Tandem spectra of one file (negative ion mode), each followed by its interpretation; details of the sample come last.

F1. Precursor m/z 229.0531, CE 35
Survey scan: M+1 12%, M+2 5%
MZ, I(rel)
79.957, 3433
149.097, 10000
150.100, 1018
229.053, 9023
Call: C10H13O4S-; most likely C10H14O4S as [M-H]-. No structure assigned. Estimated probability 1.00. Elutes at 455 s.
Assigned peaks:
- 229.053 = precursor
- 149.097 = C10H13O-
Structure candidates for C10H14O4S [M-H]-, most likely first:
- 10% thymol sulfate, Cc1ccc(C(C)C)c(OS(=O)(=O)O)c1
- 9% (2-methyl-5-propan-2-ylphenyl) hydrogen sulfate, Cc1ccc(C(C)C)cc1OS(=O)(=O)O
- 81% other

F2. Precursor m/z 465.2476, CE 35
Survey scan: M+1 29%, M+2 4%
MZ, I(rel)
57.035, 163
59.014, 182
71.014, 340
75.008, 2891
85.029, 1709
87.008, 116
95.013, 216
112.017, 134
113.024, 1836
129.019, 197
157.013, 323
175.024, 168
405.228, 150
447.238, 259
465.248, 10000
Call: Level 2: Androsterone glucuronide | C25H38O8 | [M-H]- | CC12CCC3C(CCC4CC(OC5OC(C(=O)O)C(O)C(O)C5O)CCC43C)C1CCC2=O Stereochemistry is not determined. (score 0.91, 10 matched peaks). Elutes at 455 s.
Assigned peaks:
- 465.248 = precursor
- 447.238 = C25H35O7-
- 405.228 = C23H33O6-
- 175.024 = C6H7O6-
- 157.013 = C6H5O5-
- 113.024 = C5H5O3-
- 95.013 = C5H3O2-
- 85.029 = C4H5O2-
- 75.008 = C2H3O3-
- 71.014 = C3H3O2-
- 59.014 = C2H3O2-

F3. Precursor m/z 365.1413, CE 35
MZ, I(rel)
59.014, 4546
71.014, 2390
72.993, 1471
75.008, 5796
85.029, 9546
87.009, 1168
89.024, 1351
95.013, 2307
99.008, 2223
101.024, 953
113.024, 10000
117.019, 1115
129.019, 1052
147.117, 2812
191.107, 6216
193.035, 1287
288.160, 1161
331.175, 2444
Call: Ion formula C19H25O5S-; adduct and structure open. This ion alone may not settle the call. Estimated probability 0.92. Elutes at 452 s.
Assigned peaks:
- 191.107 = C12H15O2-
- 147.117 = C11H15-
- 129.019 = C5H5O4-
- 117.019 = C4H5O4-
- 113.024 = C5H5O3-
- 101.024 = C4H5O3-
- 99.008 = C4H3O3-
- 95.013 = C5H3O2-
- 89.024 = C3H5O3-
- 87.009 = C3H3O3-
- 85.029 = C4H5O2-
- 75.008 = C2H3O3-
- 72.993 = C2HO3-
- 71.014 = C3H3O2-
- 59.014 = C2H3O2-

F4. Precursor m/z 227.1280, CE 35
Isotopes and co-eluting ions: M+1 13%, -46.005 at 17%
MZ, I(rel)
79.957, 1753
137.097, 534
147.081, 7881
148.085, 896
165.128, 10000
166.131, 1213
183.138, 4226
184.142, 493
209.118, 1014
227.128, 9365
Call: Ion formula C12H19O4-; adduct and structure open. Class: Fatty Acyls. Estimated probability 1.00. Elutes at 446 s.
Assigned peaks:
- 227.128 = precursor
- 209.118 = C12H17O3-
- 183.138 = C11H19O2-
- 165.128 = C11H17O-
- 147.081 = C10H11O-
- 137.097 = C9H13O-

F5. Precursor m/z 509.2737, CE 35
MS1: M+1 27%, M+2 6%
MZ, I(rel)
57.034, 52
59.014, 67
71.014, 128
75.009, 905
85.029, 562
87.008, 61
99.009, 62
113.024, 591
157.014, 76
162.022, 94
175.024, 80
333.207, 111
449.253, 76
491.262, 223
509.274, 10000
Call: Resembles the [M-H]- spectrum of Androsterone glucuronide (CC12CCC3C(CCC4CC(OC5OC(C(=O)O)C(O)C(O)C5O)CCC43C)C1CCC2=O, m/z 465.2494); the precursor differs by +C2H4O. 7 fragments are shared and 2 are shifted. Ion C27H41O9-, neutral C27H42O9. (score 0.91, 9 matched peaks). Elutes at 459 s.
Assigned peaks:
- 509.274 = precursor
- 449.253 = C25H37O7-
- 175.024 = C6H7O6-
- 157.014 = C6H5O5-
- 113.024 = C5H5O3-
- 85.029 = C4H5O2-
- 75.009 = C2H3O3-
- 71.014 = C3H3O2-
- 59.014 = C2H3O2-

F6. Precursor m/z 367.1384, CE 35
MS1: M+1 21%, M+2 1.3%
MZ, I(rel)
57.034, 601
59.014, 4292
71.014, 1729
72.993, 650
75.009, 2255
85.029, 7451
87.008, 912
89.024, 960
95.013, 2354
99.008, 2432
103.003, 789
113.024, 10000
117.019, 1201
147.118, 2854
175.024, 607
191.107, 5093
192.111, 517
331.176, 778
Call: C18H23O8-; most likely C18H24O8 as [M-H]-. No structure assigned. Estimated probability 0.99. Elutes at 450 s.
Assigned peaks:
- 191.107 = C12H15O2-
- 175.024 = C6H7O6-
- 147.118 = C11H15-
- 117.019 = C4H5O4-
- 113.024 = C5H5O3-
- 103.003 = C3H3O4-
- 99.008 = C4H3O3-
- 95.013 = C5H3O2-
- 89.024 = C3H5O3-
- 87.008 = C3H3O3-
- 85.029 = C4H5O2-
- 75.009 = C2H3O3-
- 72.993 = C2HO3-
- 71.014 = C3H3O2-
- 59.014 = C2H3O2-
- 57.034 = C3H5O-

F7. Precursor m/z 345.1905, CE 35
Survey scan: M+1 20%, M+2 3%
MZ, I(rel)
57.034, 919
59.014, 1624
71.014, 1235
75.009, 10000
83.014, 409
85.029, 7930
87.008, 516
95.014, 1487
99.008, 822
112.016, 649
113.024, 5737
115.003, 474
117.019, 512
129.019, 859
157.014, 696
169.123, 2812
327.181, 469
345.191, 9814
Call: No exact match. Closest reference: 19-nortestosterone glucuronide, CC12CCC3C4CCC(=O)C=C4CCC3C1CCC2OC1OC(C(=O)O)C(O)C(O)C1O ([M-H]- 449.2181), shifted by -104.0262 (-C7H4O). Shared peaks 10, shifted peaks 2. Ion C17H29O7-, neutral C17H30O7. Treat the relationship as a lead only. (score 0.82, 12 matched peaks). Elutes at 460 s.
Assigned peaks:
- 345.191 = precursor
- 327.181 = C17H27O6-
- 157.014 = C6H5O5-
- 113.024 = C5H5O3-
- 99.008 = C4H3O3-
- 95.014 = C5H3O2-
- 85.029 = C4H5O2-
- 75.009 = C2H3O3-
- 71.014 = C3H3O2-
- 59.014 = C2H3O2-
- 57.034 = C3H5O-

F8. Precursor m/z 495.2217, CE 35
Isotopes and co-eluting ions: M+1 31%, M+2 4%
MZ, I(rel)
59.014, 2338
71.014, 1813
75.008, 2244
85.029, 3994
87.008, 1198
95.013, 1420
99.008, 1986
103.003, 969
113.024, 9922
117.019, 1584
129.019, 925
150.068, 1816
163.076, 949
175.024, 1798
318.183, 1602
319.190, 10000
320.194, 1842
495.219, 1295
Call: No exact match. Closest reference: alpha-CEHC glucuronide, Cc1c(C)c2c(c(C)c1OC1OC(C(=O)O)C(O)C(O)C1O)CCC(C)(CCC(=O)O)O2 ([M-H]- 453.1766), shifted by +42.0470 (+C3H6). (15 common, 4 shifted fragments) So [M-H]- of C25H36O10. Treat the relationship as a lead only. Elutes at 447 s.
Assigned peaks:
- 495.219 = precursor
- 319.190 = C19H27O4-
- 318.183 = C19H26O4-•
- 175.024 = C6H7O6-
- 163.076 = C10H11O2-
- 150.068 = C9H10O2-•
- 129.019 = C5H5O4-
- 117.019 = C4H5O4-
- 113.024 = C5H5O3-
- 103.003 = C3H3O4-
- 99.008 = C4H3O3-
- 95.013 = C5H3O2-
- 87.008 = C3H3O3-
- 85.029 = C4H5O2-
- 75.008 = C2H3O3-
- 71.014 = C3H3O2-
- 59.014 = C2H3O2-

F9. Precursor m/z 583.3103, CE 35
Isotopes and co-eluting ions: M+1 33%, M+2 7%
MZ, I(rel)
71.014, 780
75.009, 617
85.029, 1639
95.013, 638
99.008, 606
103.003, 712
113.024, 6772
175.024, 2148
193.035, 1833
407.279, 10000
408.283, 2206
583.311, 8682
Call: Ion formula C30H47O11-; adduct and structure open. Class: Steroids and steroid derivatives. Estimated probability 0.99. Elutes at 446 s.
Assigned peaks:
- 583.311 = precursor
- 407.279 = C24H39O5-
- 193.035 = C6H9O7-
- 175.024 = C6H7O6-
- 113.024 = C5H5O3-
- 103.003 = C3H3O4-
- 99.008 = C4H3O3-
- 95.013 = C5H3O2-
- 85.029 = C4H5O2-
- 75.009 = C2H3O3-
- 71.014 = C3H3O2-

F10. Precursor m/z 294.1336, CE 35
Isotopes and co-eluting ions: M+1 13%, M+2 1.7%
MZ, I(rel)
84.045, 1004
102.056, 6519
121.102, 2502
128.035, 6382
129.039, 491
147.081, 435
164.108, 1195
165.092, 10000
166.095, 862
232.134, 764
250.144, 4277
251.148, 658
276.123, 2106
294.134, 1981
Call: Ion formula C15H20NO5-; adduct and structure open. Class: Carboxylic acids and derivatives. Estimated probability 1.00. Elutes at 446 s.
Assigned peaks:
- 294.134 = precursor
- 276.123 = C15H18NO4-
- 250.144 = C14H20NO3-
- 232.134 = C14H18NO2-
- 165.092 = C10H13O2-
- 164.108 = C10H14NO-
- 147.081 = C10H11O-
- 128.035 = C5H6NO3-
- 121.102 = C9H13-
- 102.056 = C4H8NO2-
- 84.045 = C4H6NO-

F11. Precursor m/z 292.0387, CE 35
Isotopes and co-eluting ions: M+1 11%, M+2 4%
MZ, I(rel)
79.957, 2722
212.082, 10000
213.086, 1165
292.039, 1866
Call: C12H10N3O4S-; most likely C12H11N3O4S as [M-H]-. No structure assigned. Estimated probability 1.00. Elutes at 461 s.
Assigned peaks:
- 292.039 = precursor
- 212.082 = C12H10N3O-
Structure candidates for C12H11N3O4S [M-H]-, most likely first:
- 30% (2-amino-5-phenyldiazenylphenyl) hydrogen sulfate, Nc1ccc(N=Nc2ccccc2)cc1OS(=O)(=O)O
- 9% [4-[(4-aminophenyl)diazenyl]phenyl] hydrogen sulfate, Nc1ccc(N=Nc2ccc(OS(=O)(=O)O)cc2)cc1
- 61% other

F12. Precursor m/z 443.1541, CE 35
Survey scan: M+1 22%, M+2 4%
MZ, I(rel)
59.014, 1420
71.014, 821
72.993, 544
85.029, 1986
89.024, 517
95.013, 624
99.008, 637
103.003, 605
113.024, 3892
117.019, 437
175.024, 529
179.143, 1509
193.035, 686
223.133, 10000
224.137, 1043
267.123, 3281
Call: C20H27O11-; most likely C20H28O11 as [M-H]-. No structure assigned. Estimated probability 0.99. Elutes at 453 s.
Assigned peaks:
- 267.123 = C14H19O5-
- 223.133 = C13H19O3-
- 193.035 = C6H9O7-
- 179.143 = C12H19O-
- 175.024 = C6H7O6-
- 117.019 = C4H5O4-
- 113.024 = C5H5O3-
- 103.003 = C3H3O4-
- 99.008 = C4H3O3-
- 95.013 = C5H3O2-
- 89.024 = C3H5O3-
- 85.029 = C4H5O2-
- 72.993 = C2HO3-
- 71.014 = C3H3O2-
- 59.014 = C2H3O2-
Structure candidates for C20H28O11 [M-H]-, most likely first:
- 10% CC12CCC(C(=O)OC3OC(C(=O)O)C(O)C(O)C3O)C(CCC(=O)O)C1CCC2=O
- 3% CCCCCc1oc(CCC(=O)OC2OC(C(=O)O)C(O)C(O)C2O)c(C(=O)O)c1C (in silico)
- 87% other

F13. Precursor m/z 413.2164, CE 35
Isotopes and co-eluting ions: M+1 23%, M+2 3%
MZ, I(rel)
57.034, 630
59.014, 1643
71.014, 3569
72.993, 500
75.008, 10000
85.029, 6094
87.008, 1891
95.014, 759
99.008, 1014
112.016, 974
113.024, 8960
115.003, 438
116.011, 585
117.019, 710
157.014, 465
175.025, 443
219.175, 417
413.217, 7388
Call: Ion formula C21H33O8-; adduct and structure open. Estimated probability 1.00. Elutes at 463 s.
Assigned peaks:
- 413.217 = precursor
- 219.175 = C15H23O-
- 175.025 = C6H7O6-
- 157.014 = C6H5O5-
- 117.019 = C4H5O4-
- 115.003 = C4H3O4-
- 113.024 = C5H5O3-
- 99.008 = C4H3O3-
- 95.014 = C5H3O2-
- 87.008 = C3H3O3-
- 85.029 = C4H5O2-
- 75.008 = C2H3O3-
- 72.993 = C2HO3-
- 71.014 = C3H3O2-
- 59.014 = C2H3O2-
- 57.034 = C3H5O-

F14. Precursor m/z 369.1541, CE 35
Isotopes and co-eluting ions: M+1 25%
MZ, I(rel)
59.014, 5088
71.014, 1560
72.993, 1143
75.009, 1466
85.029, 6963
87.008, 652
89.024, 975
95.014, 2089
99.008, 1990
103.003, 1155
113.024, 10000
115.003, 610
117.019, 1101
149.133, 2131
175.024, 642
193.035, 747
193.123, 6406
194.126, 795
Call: C18H25O8-; most likely C18H26O8 as [M-H]-. No structure assigned. Estimated probability 0.99. Elutes at 458 s.
Assigned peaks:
- 193.123 = C12H17O2-
- 193.035 = C6H9O7-
- 175.024 = C6H7O6-
- 149.133 = C11H17-
- 117.019 = C4H5O4-
- 115.003 = C4H3O4-
- 113.024 = C5H5O3-
- 103.003 = C3H3O4-
- 99.008 = C4H3O3-
- 95.014 = C5H3O2-
- 89.024 = C3H5O3-
- 87.008 = C3H3O3-
- 85.029 = C4H5O2-
- 75.009 = C2H3O3-
- 72.993 = C2HO3-
- 71.014 = C3H3O2-
- 59.014 = C2H3O2-

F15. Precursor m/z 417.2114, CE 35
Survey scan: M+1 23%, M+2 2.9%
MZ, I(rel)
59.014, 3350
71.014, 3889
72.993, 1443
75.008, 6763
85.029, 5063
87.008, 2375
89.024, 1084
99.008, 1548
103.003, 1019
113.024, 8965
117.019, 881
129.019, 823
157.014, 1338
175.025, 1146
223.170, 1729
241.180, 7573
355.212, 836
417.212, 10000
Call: C20H33O9-; most likely C20H34O9 as [M-H]-. No structure assigned. Estimated probability 0.99. Elutes at 449 s.
Assigned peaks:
- 417.212 = precursor
- 355.212 = C19H31O6-
- 241.180 = C14H25O3-
- 223.170 = C14H23O2-
- 175.025 = C6H7O6-
- 157.014 = C6H5O5-
- 129.019 = C5H5O4-
- 117.019 = C4H5O4-
- 113.024 = C5H5O3-
- 103.003 = C3H3O4-
- 99.008 = C4H3O3-
- 89.024 = C3H5O3-
- 87.008 = C3H3O3-
- 85.029 = C4H5O2-
- 75.008 = C2H3O3-
- 72.993 = C2HO3-
- 71.014 = C3H3O2-
- 59.014 = C2H3O2-

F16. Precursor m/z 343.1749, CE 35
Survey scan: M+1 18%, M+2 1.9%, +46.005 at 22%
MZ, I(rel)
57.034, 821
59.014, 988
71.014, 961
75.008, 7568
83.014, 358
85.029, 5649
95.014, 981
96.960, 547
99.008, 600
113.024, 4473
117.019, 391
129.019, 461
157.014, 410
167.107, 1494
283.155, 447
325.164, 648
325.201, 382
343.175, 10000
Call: C17H27O7-; most likely C17H28O7 as [M-H]-. No structure assigned. Estimated probability 0.99. Elutes at 451 s.
Assigned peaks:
- 343.175 = precursor
- 325.164 = C17H25O6-
- 283.155 = C15H23O5-
- 167.107 = C10H15O2-
- 157.014 = C6H5O5-
- 129.019 = C5H5O4-
- 117.019 = C4H5O4-
- 113.024 = C5H5O3-
- 99.008 = C4H3O3-
- 95.014 = C5H3O2-
- 85.029 = C4H5O2-
- 83.014 = C4H3O2-
- 75.008 = C2H3O3-
- 71.014 = C3H3O2-
- 59.014 = C2H3O2-
- 57.034 = C3H5O-

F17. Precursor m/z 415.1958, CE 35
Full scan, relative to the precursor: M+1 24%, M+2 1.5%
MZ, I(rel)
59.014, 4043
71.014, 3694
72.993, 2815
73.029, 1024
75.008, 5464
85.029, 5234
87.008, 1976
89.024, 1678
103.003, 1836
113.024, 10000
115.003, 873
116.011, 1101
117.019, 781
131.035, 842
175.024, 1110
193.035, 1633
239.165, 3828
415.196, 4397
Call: C20H31O9-; most likely C20H32O9 as [M-H]-. No structure assigned. Estimated probability 0.98. Elutes at 450 s.
Assigned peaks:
- 415.196 = precursor
- 239.165 = C14H23O3-
- 193.035 = C6H9O7-
- 175.024 = C6H7O6-
- 131.035 = C5H7O4-
- 117.019 = C4H5O4-
- 115.003 = C4H3O4-
- 113.024 = C5H5O3-
- 103.003 = C3H3O4-
- 89.024 = C3H5O3-
- 87.008 = C3H3O3-
- 85.029 = C4H5O2-
- 75.008 = C2H3O3-
- 73.029 = C3H5O2-
- 72.993 = C2HO3-
- 71.014 = C3H3O2-
- 59.014 = C2H3O2-

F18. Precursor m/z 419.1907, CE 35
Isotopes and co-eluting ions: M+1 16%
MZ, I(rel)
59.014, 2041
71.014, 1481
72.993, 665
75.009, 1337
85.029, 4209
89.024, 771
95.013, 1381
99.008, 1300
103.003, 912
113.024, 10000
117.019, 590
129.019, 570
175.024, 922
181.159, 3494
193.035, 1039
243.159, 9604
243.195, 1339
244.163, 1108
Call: C19H31O10-; most likely C19H32O10 as [M-H]-. No structure assigned. Estimated probability 0.97. Elutes at 446 s.
Assigned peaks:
- 243.195 = C14H27O3-
- 243.159 = C13H23O4-
- 193.035 = C6H9O7-
- 181.159 = C12H21O-
- 175.024 = C6H7O6-
- 129.019 = C5H5O4-
- 117.019 = C4H5O4-
- 113.024 = C5H5O3-
- 103.003 = C3H3O4-
- 99.008 = C4H3O3-
- 95.013 = C5H3O2-
- 89.024 = C3H5O3-
- 85.029 = C4H5O2-
- 75.009 = C2H3O3-
- 72.993 = C2HO3-
- 71.014 = C3H3O2-
- 59.014 = C2H3O2-

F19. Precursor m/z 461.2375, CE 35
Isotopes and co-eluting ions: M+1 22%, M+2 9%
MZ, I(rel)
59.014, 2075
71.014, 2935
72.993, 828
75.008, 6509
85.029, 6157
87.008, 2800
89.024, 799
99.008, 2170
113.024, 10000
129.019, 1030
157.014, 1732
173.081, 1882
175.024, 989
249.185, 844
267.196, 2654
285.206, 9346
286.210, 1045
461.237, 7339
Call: C22H37O10-; most likely C22H38O10 as [M-H]-. No structure assigned. Estimated probability 0.99. Elutes at 448 s.
Assigned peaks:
- 461.237 = precursor
- 285.206 = C16H29O4-
- 267.196 = C16H27O3-
- 249.185 = C16H25O2-
- 175.024 = C6H7O6-
- 173.081 = C8H13O4-
- 157.014 = C6H5O5-
- 129.019 = C5H5O4-
- 113.024 = C5H5O3-
- 99.008 = C4H3O3-
- 89.024 = C3H5O3-
- 87.008 = C3H3O3-
- 85.029 = C4H5O2-
- 75.008 = C2H3O3-
- 72.993 = C2HO3-
- 71.014 = C3H3O2-
- 59.014 = C2H3O2-

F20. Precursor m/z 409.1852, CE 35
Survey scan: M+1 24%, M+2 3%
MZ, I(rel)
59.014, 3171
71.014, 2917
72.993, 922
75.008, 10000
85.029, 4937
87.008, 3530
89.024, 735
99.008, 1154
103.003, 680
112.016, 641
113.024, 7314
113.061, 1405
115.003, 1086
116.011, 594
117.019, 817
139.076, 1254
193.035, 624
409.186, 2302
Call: C21H29O8-; most likely C21H30O8 as [M-H]-. No structure assigned. Estimated probability 0.98. Elutes at 460 s.
Assigned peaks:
- 409.186 = precursor
- 193.035 = C6H9O7-
- 139.076 = C8H11O2-
- 117.019 = C4H5O4-
- 115.003 = C4H3O4-
- 113.061 = C6H9O2-
- 113.024 = C5H5O3-
- 103.003 = C3H3O4-
- 99.008 = C4H3O3-
- 89.024 = C3H5O3-
- 87.008 = C3H3O3-
- 85.029 = C4H5O2-
- 75.008 = C2H3O3-
- 72.993 = C2HO3-
- 71.014 = C3H3O2-
- 59.014 = C2H3O2-

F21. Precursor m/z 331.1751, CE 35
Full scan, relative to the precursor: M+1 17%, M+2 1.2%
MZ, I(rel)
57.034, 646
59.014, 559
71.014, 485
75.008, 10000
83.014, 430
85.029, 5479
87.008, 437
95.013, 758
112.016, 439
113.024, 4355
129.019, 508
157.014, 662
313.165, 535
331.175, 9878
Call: Ion formula C16H27O7-; adduct and structure open. Estimated probability 1.00. Elutes at 445 s.
Assigned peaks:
- 331.175 = precursor
- 313.165 = C16H25O6-
- 157.014 = C6H5O5-
- 129.019 = C5H5O4-
- 113.024 = C5H5O3-
- 95.013 = C5H3O2-
- 87.008 = C3H3O3-
- 85.029 = C4H5O2-
- 83.014 = C4H3O2-
- 75.008 = C2H3O3-
- 71.014 = C3H3O2-
- 59.014 = C2H3O2-
- 57.034 = C3H5O-

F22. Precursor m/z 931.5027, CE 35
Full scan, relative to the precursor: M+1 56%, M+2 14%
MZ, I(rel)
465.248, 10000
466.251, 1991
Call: Ion formula C50H75O16-; adduct and structure open. Estimated probability 0.94. Elutes at 455 s.
Assigned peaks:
- 465.248 = C25H37O8-

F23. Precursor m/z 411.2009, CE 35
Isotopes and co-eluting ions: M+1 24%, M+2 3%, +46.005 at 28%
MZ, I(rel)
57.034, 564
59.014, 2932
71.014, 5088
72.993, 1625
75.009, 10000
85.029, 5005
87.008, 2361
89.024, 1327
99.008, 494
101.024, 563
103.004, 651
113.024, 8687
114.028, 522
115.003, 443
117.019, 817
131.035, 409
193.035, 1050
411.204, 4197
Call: C21H31O8-; most likely C21H32O8 as [M-H]-. No structure assigned. Estimated probability 0.98. Elutes at 460 s.
Assigned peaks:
- 411.204 = precursor
- 193.035 = C6H9O7-
- 131.035 = C5H7O4-
- 117.019 = C4H5O4-
- 115.003 = C4H3O4-
- 113.024 = C5H5O3-
- 103.004 = C3H3O4-
- 101.024 = C4H5O3-
- 99.008 = C4H3O3-
- 89.024 = C3H5O3-
- 87.008 = C3H3O3-
- 85.029 = C4H5O2-
- 75.009 = C2H3O3-
- 72.993 = C2HO3-
- 71.014 = C3H3O2-
- 59.014 = C2H3O2-
- 57.034 = C3H5O-

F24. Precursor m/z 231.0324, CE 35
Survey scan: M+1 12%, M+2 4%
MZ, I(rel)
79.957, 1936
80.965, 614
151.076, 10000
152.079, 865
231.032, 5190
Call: C9H11O5S-; most likely C9H12O5S as [M-H]-. No structure assigned. Class: Organic sulfuric acids and derivatives. Estimated probability 1.00. Elutes at 448 s.
Assigned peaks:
- 231.032 = precursor
- 151.076 = C9H11O2-
- 80.965 = HO3S-

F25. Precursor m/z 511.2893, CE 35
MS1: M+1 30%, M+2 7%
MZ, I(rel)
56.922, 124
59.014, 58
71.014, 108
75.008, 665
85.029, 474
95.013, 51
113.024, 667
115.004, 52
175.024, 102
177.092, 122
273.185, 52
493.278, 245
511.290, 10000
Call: C27H43O9-; most likely C27H44O9 as [M-H]-. No structure assigned. Estimated probability 0.98. Elutes at 447 s.
Assigned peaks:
- 511.290 = precursor
- 493.278 = C27H41O8-
- 273.185 = C18H25O2-
- 177.092 = C11H13O2-
- 175.024 = C6H7O6-
- 115.004 = C4H3O4-
- 113.024 = C5H5O3-
- 95.013 = C5H3O2-
- 85.029 = C4H5O2-
- 75.008 = C2H3O3-
- 71.014 = C3H3O2-
- 59.014 = C2H3O2-
Structure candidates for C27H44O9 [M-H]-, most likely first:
- 18% CC12CCC(O)CC1CCC1C2CCC2(C)C(C(CO)OC3OC(C(=O)O)C(O)C(O)C3O)CCC12
- 9% Pregnanetriol 3a-O-b-glucuronide, CC(O)C1(O)CCC2C3CCC4CC(OC5OC(C(=O)O)C(O)C(O)C5O)CCC4(C)C3CCC21C
- 7% CC(O)C1CCC2C3CC(OC4OC(C(=O)O)C(O)C(O)C4O)C4CC(O)CCC4(C)C3CCC12C
- 6% CC(O)C1CCC2C3CC(O)C4CC(OC5OC(C(=O)O)C(O)C(O)C5O)CCC4(C)C3CCC12C
- 3% CC(OC1OC(C(=O)O)C(O)C(O)C1O)C1CCC2C3CC(O)C4CC(O)CCC4(C)C3CCC12C
- 57% other

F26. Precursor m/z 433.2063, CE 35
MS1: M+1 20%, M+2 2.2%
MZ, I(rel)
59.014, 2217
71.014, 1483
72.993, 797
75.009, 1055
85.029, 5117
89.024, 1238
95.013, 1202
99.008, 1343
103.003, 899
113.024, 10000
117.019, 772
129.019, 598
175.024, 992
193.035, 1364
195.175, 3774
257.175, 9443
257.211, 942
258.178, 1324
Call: Ion formula C20H33O10-; adduct and structure open. Estimated probability 1.00. Elutes at 458 s.
Assigned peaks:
- 257.211 = C15H29O3-
- 257.175 = C14H25O4-
- 195.175 = C13H23O-
- 193.035 = C6H9O7-
- 175.024 = C6H7O6-
- 129.019 = C5H5O4-
- 117.019 = C4H5O4-
- 113.024 = C5H5O3-
- 103.003 = C3H3O4-
- 99.008 = C4H3O3-
- 95.013 = C5H3O2-
- 89.024 = C3H5O3-
- 85.029 = C4H5O2-
- 75.009 = C2H3O3-
- 72.993 = C2HO3-
- 71.014 = C3H3O2-
- 59.014 = C2H3O2-

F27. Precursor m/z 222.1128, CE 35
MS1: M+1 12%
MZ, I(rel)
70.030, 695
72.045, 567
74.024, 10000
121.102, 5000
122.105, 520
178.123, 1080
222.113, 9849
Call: C12H16NO3-; most likely C12H17NO3 as [M-H]-. No structure assigned. Class: Carboxylic acids and derivatives. Estimated probability 0.99. Elutes at 449 s.
Assigned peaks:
- 222.113 = precursor
- 178.123 = C11H16NO-
- 121.102 = C9H13-
- 74.024 = C2H4NO2-
- 72.045 = C3H6NO-
- 70.030 = C3H4NO-

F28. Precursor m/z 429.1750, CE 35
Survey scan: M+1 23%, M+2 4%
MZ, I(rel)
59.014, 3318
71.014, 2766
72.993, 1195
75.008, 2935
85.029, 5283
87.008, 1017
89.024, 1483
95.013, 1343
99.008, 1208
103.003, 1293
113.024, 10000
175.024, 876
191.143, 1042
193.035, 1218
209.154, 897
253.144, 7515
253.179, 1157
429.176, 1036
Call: C20H29O10-; most likely C20H30O10 as [M-H]-. No structure assigned. Estimated probability 0.99. Elutes at 449 s.
Assigned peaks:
- 429.176 = precursor
- 253.179 = C15H25O3-
- 253.144 = C14H21O4-
- 209.154 = C13H21O2-
- 193.035 = C6H9O7-
- 191.143 = C13H19O-
- 175.024 = C6H7O6-
- 113.024 = C5H5O3-
- 103.003 = C3H3O4-
- 99.008 = C4H3O3-
- 95.013 = C5H3O2-
- 89.024 = C3H5O3-
- 87.008 = C3H3O3-
- 85.029 = C4H5O2-
- 75.008 = C2H3O3-
- 72.993 = C2HO3-
- 71.014 = C3H3O2-
- 59.014 = C2H3O2-

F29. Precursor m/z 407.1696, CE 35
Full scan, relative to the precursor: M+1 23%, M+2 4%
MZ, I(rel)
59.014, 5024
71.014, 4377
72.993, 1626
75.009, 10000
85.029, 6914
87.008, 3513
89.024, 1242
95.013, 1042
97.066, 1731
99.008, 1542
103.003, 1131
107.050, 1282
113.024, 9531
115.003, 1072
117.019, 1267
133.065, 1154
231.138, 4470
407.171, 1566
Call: C21H27O8-; most likely C21H28O8 as [M-H]-. No structure assigned. Estimated probability 0.97. Elutes at 448 s.
Assigned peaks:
- 407.171 = precursor
- 231.138 = C15H19O2-
- 133.065 = C9H9O-
- 117.019 = C4H5O4-
- 115.003 = C4H3O4-
- 113.024 = C5H5O3-
- 107.050 = C7H7O-
- 103.003 = C3H3O4-
- 99.008 = C4H3O3-
- 97.066 = C6H9O-
- 95.013 = C5H3O2-
- 89.024 = C3H5O3-
- 87.008 = C3H3O3-
- 85.029 = C4H5O2-
- 75.009 = C2H3O3-
- 72.993 = C2HO3-
- 71.014 = C3H3O2-
- 59.014 = C2H3O2-

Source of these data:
MS platform: Thermo Orbitrap Exploris 480
Run details: run type: pooled QC; chromatography: Reversed phase; ACQUITY UPLC HSS C18 (100 x 2.1mm,1.8um); material: Urine; sample source: Solvent Mixture
Project: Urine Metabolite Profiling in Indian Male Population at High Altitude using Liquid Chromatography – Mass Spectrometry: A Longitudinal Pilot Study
